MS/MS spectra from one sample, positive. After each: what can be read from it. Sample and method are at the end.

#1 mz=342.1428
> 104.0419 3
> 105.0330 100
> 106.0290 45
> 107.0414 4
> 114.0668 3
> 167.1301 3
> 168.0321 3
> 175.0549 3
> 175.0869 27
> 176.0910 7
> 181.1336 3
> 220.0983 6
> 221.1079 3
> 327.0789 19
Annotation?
Fragment formulas: 106.0290 C6H4NO+, 105.0330 C7H5O+. Ion C18H20N3O4+, likely [M+H]+ of C18H19N3O4; structure open. Likely class: Carboxylic acids and derivatives. Retention 2.8 min.
Possible structures for C18H19N3O4 [M+H]+ (probability): O=C(NCCCC(NC(=O)c1cccnc1)C(=O)O)c1ccccc1 (in silico) 0.14; O=C(NCCCC(NC(=O)c1ccccc1)C(=O)O)c1cccnc1 (in silico) 0.11; other 0.75

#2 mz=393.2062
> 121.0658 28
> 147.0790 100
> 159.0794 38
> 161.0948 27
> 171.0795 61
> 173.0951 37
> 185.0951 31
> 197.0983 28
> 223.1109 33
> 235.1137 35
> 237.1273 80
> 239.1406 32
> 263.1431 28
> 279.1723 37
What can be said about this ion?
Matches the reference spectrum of Dexamethasone. Formula C22H29FO5, ion [M+H]+, structure CC1CC2C3CCC4=CC(=O)C=CC4(C)C3(F)C(O)CC2(C)C1(O)C(=O)CO. Alternative with the same formula: CC1CC2C3CC=C4CC(=O)C=CC4(C)C3(F)C(O)CC2(C)C1(O)C(=O)CO. Retention 4.3 min.

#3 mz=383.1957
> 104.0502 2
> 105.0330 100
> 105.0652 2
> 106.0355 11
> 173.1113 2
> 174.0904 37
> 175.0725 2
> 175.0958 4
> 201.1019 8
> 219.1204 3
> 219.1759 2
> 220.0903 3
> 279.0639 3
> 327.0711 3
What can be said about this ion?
Ion formula C22H27N2O4+; adduct and structure open. Retention 4.8 min.

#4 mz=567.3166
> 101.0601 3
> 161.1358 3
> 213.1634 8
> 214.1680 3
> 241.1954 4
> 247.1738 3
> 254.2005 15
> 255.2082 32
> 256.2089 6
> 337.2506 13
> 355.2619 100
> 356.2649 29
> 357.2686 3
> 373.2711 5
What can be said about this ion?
Fragments: 373.2711 C24H37O3+, 355.2619 C24H35O2+, 337.2506 C24H33O+, 255.2082 C19H27+, 213.1634 C16H21+. Ion formula C30H47O10+; adduct and structure open. Retention 4.8 min.

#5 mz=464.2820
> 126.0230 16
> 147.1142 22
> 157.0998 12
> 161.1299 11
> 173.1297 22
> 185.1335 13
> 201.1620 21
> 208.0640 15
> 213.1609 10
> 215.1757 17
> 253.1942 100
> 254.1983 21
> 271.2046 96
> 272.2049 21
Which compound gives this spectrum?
Assigned ions: 271.2046 C19H27O+, 253.1942 C19H25+, 201.1620 C15H21+, 157.0998 C12H13+. Ion formula C26H42NO4S+; adduct and structure open. Likely class: Steroids and steroid derivatives. Retention 5.1 min.

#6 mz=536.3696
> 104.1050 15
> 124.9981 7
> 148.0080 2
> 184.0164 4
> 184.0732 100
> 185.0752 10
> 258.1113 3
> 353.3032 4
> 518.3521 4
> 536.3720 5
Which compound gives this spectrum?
lysophosphatidylcholine; LPC 19:1; C27H54NO7P; [M+H]+. Retention 6.3 min.

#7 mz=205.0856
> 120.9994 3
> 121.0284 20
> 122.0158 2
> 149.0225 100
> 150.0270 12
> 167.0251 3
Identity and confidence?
Assigned ions: 149.0225 C8H5O3+, 121.0284 C7H5O2+. Ion formula C12H13O3+; adduct and structure open. Retention 6.3 min.
Possible structures for C12H14O4 [M+H-H2O]+ (probability): Monobutyl phthalate, CCCCOC(=O)c1ccccc1C(=O)O 0.42; other 0.58

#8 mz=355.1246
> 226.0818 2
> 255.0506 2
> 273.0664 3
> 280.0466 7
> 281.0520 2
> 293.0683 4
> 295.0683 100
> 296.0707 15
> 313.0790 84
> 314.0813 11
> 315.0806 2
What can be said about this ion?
Ion C17H18F3N2O3+, likely [M+H]+ of C17H17F3N2O3; structure open. Retention 6.3 min.

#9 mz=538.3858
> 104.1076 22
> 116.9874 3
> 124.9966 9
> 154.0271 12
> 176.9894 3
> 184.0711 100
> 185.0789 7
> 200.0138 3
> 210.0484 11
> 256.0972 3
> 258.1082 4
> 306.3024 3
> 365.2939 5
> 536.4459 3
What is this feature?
[M+H]+ of LPC 19:0, C27H56NO7P (rule-based lipid annotation). Retention 6.7 min.

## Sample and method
Source given for the study: animalia
Mass spectrometer: maXis
Preparation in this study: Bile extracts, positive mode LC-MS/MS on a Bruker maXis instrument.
Material: bile
Method: positive mode LC-MS/MS, maXis
Title: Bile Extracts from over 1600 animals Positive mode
